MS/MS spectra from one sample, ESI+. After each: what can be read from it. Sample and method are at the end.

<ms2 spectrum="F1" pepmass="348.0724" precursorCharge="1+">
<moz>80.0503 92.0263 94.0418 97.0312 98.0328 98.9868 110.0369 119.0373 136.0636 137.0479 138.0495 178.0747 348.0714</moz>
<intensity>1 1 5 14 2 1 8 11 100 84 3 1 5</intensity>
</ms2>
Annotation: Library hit: adenosine 5'-monophosphate; C10H14N5O7P; [M+H]+; Nc1ncnc2c1ncn2C1OC(COP(=O)(O)O)C(O)C1O. Belongs to Nucleosides, nucleotides, and analogues > Purine nucleotides. RT 0.5 min.

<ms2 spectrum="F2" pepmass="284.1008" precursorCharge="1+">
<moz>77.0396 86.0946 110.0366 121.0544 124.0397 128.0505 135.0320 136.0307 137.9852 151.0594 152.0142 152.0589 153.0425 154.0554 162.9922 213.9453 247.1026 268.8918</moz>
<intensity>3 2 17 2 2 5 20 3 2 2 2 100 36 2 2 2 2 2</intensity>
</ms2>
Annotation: C10H14N5O5+; most likely C10H13N5O5 as [M+H]+. No structure assigned. Class: Purine nucleosides. (p = 0.98). RT 0.6 min.
Ranked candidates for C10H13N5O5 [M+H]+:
- Guanosine, Nc1nc2c(ncn2C2OC(CO)C(O)C2O)c(=O)[nH]1 (0.42)
- not listed (0.58)

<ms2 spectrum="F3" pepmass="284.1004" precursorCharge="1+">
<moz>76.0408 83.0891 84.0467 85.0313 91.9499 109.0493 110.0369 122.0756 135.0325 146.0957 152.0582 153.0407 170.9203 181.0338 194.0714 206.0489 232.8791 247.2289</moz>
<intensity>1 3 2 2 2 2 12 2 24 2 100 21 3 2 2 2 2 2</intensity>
<annotation>"" "" "" "" "" "" "" "" "" "" "" "C5H5N4O2+" "" "" "" "" "" ""</annotation>
</ms2>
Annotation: C10H14N5O5+; most likely C10H13N5O5 as [M+H]+. No structure assigned. Class: Purine nucleosides. (p = 0.98). RT 0.7 min.
Ranked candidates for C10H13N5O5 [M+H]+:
- Guanosine, Nc1nc2c(ncn2C2OC(CO)C(O)C2O)c(=O)[nH]1 (0.42)
- not listed (0.58)

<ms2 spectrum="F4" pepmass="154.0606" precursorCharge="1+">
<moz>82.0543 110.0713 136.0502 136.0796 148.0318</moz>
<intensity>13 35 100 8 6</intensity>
<annotation>"" "C5H8N3+" "C6H6N3O+" "" ""</annotation>
</ms2>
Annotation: C6H8N3O2+; most likely C6H7N3O2 as [M+H]+. No structure assigned. (p = 0.92). RT 0.3 min.

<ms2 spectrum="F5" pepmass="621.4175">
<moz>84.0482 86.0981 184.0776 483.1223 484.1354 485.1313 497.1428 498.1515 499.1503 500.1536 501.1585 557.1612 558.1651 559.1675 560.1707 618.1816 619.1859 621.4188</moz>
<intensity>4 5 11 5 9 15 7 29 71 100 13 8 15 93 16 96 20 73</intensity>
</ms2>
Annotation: Unknown. RT 3.2 min.

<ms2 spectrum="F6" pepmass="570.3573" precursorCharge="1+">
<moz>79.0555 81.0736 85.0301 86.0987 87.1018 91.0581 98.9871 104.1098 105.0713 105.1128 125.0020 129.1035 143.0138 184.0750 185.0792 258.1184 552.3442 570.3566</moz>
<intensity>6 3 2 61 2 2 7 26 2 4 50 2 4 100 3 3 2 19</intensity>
<annotation>"C6H7+" "" "" "" "" "" "" "" "" "" "" "" "" "" "" "" "" "C30H53NO7P+ precursor"</annotation>
</ms2>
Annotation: Composition C30H53NO7P+; not identified further. (p = 1.00). RT 3.5 min.

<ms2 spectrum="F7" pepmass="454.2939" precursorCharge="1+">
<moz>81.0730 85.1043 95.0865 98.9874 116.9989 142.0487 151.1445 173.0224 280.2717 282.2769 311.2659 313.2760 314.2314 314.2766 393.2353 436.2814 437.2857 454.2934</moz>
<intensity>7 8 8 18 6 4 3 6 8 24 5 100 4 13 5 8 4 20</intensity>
<annotation>"" "" "C7H11+" "" "" "" "" "" "" "C18H36NO+" "" "C19H37O3+" "C17H32NO4+" "" "" "C21H43NO6P+" "" "C21H45NO7P+ precursor"</annotation>
</ms2>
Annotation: lysophosphatidylethanolamine; LPE 16:0; C21H44NO7P; [M+H]+. RT 3.4 min.

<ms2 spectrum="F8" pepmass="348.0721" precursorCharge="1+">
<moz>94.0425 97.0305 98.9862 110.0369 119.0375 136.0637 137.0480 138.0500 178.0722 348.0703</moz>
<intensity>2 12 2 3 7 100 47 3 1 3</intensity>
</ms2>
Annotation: adenosine 5'-monophosphate, C10H14N5O7P, [M+H]+, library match (level 2). SMILES Nc1ncnc2c1ncn2C1OC(COP(=O)(O)O)C(O)C1O. Class: Nucleosides, nucleotides, and analogues / Purine nucleotides. RT 0.5 min.

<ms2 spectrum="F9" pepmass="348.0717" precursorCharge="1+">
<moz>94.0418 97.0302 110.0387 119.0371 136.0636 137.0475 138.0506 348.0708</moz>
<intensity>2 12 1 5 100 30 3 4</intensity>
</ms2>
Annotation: Level 2: adenosine 5'-monophosphate | C10H14N5O7P | [M+H]+ | Nc1ncnc2c1ncn2C1OC(COP(=O)(O)O)C(O)C1O. RT 0.5 min.

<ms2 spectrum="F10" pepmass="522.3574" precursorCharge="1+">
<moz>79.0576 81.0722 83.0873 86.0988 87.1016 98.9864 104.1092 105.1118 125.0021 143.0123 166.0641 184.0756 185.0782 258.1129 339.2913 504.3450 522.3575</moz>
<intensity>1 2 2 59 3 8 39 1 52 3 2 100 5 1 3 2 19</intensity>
<annotation>"" "" "" "" "" "" "" "" "" "" "" "C12H10NO+" "" "" "" "" "C26H53NO7P+ precursor"</annotation>
</ms2>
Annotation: Composition C26H53NO7P+; not identified further. Class: Glycerophospholipids. (p = 1.00). RT 3.5 min.

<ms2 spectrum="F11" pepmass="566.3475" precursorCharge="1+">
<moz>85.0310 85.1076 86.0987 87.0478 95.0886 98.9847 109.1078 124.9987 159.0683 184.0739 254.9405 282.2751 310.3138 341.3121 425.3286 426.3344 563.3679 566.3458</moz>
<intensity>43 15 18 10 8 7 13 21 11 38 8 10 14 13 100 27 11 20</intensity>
<annotation>"" "" "" "" "" "H4O4P+" "" "C2H6O4P+" "" "C5H15NO4P+" "" "" "C20H40NO+" "" "C25H45O5+" "" "" "C27H53NO9P+ precursor"</annotation>
</ms2>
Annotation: Composition C27H53NO9P+; not identified further. Class: Glycerophospholipids. (p = 0.95). RT 3.9 min.

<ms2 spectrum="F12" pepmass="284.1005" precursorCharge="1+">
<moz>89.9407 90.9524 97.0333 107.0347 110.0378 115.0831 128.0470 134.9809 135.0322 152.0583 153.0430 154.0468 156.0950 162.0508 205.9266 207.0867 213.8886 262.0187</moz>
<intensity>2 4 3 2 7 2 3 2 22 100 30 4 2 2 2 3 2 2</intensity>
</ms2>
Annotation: C10H14N5O5+; most likely C10H13N5O5 as [M+H]+. No structure assigned. Class: Purine nucleosides. (p = 0.97). RT 0.6 min.
Ranked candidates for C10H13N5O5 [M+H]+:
- Guanosine, Nc1nc2c(ncn2C2OC(CO)C(O)C2O)c(=O)[nH]1 (0.42)
- not listed (0.58)

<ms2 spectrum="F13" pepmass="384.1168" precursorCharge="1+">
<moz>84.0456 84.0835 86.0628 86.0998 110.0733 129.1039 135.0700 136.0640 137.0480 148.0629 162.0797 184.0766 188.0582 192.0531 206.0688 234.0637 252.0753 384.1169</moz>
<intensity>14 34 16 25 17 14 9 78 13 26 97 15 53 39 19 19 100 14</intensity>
<annotation>"" "" "" "" "" "" "" "" "" "C6H6N5+" "" "" "" "" "" "C9H8N5O3+" "" "C14H18N5O8+ precursor"</annotation>
</ms2>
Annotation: Level 3: C14H17N5O8 | [M+H]+ | S-N6-succinyladenosine or isomer | O=C(O)CC(Nc1ncnc2c1ncn2C1OC(CO)C(O)C1O)C(=O)O. Belongs to Nucleosides, nucleotides, and analogues / Purine nucleosides. RT 2.3 min.

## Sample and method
Organism or sample type: Mus musculus
MS platform: maXis
Preparation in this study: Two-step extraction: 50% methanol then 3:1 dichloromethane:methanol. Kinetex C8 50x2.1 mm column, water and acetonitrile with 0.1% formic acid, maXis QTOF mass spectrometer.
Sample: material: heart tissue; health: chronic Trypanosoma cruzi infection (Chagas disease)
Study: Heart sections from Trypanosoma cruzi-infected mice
